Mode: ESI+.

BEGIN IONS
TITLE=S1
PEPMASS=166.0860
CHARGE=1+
84.9595 17
120.0806 100 C8H10N+ loss of CH2O2
121.0837 7
123.0440 6 C7H7O2+ loss of C2H5N
125.9841 8
131.0480 6 C9H7O+ loss of H2O + NH3
143.9976 12
161.8601 4
162.0084 11
166.0849 65 C9H12NO2+ precursor
END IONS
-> Ion formula C9H12NO2+; adduct and structure open. It comes off at 25 s.
Possible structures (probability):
- Cinnamic acid, O=C(O)C=Cc1ccccc1 as [M+NH4]+ 0.29
- Phenylalanine, NC(Cc1ccccc1)C(=O)O as [M+H]+ 0.08
- other 0.63

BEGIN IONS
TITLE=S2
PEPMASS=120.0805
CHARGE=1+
100.9787 5
101.0593 4
103.0547 12 C8H7+ loss of NH3
120.0798 100 C8H10N+ precursor
END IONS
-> Ion formula C8H10N+; adduct and structure open. It comes off at 35 s.

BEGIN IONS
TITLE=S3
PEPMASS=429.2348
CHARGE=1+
86.0968 8 C5H12N+
155.0803 5 C7H11N2O2+
183.1481 9 C10H19N2O+
187.1065 7 C8H15N2O3+
201.1242 5
215.1378 100 C10H19N2O3+
216.1436 13
217.1184 25 C9H17N2O4+
218.1216 6
229.1545 6 C11H21N2O3+
273.1171 5
314.1748 15 C17H22N4O2+•
330.1667 7
331.1720 5
426.7291 5
427.2021 9
427.2505 40
429.2350 13 C19H33N4O7+ precursor
END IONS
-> Likely formula C19H32N4O7 ([M+H]+, ion C19H33N4O7+). It comes off at 122 s.

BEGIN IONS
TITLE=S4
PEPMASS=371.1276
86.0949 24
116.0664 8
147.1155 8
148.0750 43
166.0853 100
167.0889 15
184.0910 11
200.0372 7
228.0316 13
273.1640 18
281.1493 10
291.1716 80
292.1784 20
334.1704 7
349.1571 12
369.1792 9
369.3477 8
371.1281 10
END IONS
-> Not annotated. It comes off at 183 s.

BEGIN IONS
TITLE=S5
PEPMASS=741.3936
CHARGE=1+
125.0711 4 C6H9N2O+
159.0928 4
167.0847 2 C13H11+
185.1273 3 C9H17N2O2+
187.1083 11 C8H15N2O3+
239.1403 2 C15H17N3+•
242.1133 3
256.1437 12 C15H18N3O+
274.1365 4 C6H20N5O7+
282.1802 4 C14H24N3O3+
284.1392 10 C16H18N3O2+
353.1604 5
371.1697 15
372.1744 4
555.2900 18
557.2716 18
558.2744 9
741.3914 100 C36H53N8O9+ precursor
END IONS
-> Likely formula C36H52N8O9 ([M+H]+, ion C36H53N8O9+). Class: Polypeptides. It comes off at 198 s.

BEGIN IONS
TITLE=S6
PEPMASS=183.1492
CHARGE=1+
85.0633 5
156.1385 100 C9H18NO+ loss of HCN
157.1415 14
159.9704 6
183.1493 89 C10H19N2O+ precursor
END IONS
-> Likely formula C10H18N2O ([M+H]+, ion C10H19N2O+). It comes off at 202 s.

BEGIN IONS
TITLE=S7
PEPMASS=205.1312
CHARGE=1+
161.1549 1
178.1198 12 C9H17NNaO+ loss of HCN
179.1239 2
196.1293 1
205.1308 100 C10H18N2NaO+ precursor
END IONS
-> Ion formula C10H18N2NaO+; adduct and structure open. It comes off at 203 s.

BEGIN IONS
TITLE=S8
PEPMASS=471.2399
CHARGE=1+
147.1142 10
159.1166 45 C12H15+
160.1240 15 C12H16+•
163.1327 10 C8H19O3+
171.1172 15 C13H15+
173.1340 16
177.1301 11 C9H21OS+
199.1504 14 C12H23S+
214.1250 9
219.1389 10
313.1451 9 C16H25O4S+
355.2643 100 C21H39O2S+
356.2661 14
371.2168 10
373.2784 20
374.2824 13 C24H38O3+•
436.2135 15
453.2315 24 C24H37O6S+ loss of H2O
END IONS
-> Ion formula C24H39O7S+; adduct and structure open. Class: Steroids and steroid derivatives. It comes off at 275 s.

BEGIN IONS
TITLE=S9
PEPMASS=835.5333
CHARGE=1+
353.2467 5 C24H33O2+
355.2646 6
373.2711 7
425.3229 4
429.2594 100 C24H38NaO5+
430.2694 18
431.2749 28
432.2789 9
445.2285 5
447.2723 17
835.5373 19 C48H76NaO10+ precursor
END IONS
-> Ion formula C48H76NaO10+; adduct and structure open. Class: Steroids and steroid derivatives. It comes off at 309 s.

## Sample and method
Species: Mus musculus
MS platform: maXis
Preparation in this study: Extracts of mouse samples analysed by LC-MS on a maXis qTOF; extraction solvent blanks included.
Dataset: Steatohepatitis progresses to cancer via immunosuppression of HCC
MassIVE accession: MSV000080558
